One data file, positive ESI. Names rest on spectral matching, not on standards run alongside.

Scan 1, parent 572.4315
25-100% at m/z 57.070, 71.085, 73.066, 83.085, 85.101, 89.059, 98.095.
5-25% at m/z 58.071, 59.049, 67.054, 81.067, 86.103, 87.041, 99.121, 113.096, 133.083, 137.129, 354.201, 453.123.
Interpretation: Fragment formulas: 89.059 C4H9O2+, 85.101 C6H13+, 57.070 C4H9+. Composition C28H62NO10+; not identified further. Estimated probability 0.99. RT 2.3 min.

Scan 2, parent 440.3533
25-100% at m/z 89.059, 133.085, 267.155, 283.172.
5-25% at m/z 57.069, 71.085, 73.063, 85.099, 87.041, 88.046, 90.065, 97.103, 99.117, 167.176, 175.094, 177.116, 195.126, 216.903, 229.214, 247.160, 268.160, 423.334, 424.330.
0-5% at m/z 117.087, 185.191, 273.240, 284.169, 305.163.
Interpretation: Composition C22H50NO7+; not identified further. Estimated probability 1.00. RT 2.4 min.

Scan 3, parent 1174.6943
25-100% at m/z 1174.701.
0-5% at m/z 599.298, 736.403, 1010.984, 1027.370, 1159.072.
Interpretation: Unknown. RT 2.7 min.

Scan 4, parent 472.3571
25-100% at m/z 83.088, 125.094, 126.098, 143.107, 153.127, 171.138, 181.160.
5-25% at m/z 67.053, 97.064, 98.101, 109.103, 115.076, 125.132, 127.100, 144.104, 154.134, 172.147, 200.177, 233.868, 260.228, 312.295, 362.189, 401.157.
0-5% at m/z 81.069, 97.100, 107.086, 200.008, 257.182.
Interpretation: Not annotated. RT 3.1 min.

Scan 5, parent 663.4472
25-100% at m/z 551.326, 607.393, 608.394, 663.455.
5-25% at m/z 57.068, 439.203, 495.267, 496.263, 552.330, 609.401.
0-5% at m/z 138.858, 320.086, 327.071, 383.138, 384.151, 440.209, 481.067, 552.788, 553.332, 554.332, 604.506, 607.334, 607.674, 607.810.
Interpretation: Neutral formula C42H63O4P ([M+H]+); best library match Tris(2,4-di-tert-butylphenyl)phosphate, SMILES CC(C)(C)c1ccc(OP(=O)(Oc2ccc(C(C)(C)C)cc2C(C)(C)C)Oc2ccc(C(C)(C)C)cc2C(C)(C)C)c(C(C)(C)C)c1. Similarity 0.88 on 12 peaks. RT 3.8 min.

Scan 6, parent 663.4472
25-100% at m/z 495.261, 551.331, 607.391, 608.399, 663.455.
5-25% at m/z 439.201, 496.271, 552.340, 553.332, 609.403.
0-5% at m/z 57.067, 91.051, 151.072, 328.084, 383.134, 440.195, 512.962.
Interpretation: Neutral formula C42H63O4P ([M+H]+); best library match Tris(2,4-di-tert-butylphenyl)phosphate, SMILES CC(C)(C)c1ccc(OP(=O)(Oc2ccc(C(C)(C)C)cc2C(C)(C)C)Oc2ccc(C(C)(C)C)cc2C(C)(C)C)c(C(C)(C)C)c1. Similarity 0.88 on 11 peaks. RT 3.8 min.

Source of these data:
Species: Antarctic bacteria
Mass spectrometer: Agilent QTOF
Sample metadata: treatment: sodium nitroprusside (SNP); medium: CGA
Data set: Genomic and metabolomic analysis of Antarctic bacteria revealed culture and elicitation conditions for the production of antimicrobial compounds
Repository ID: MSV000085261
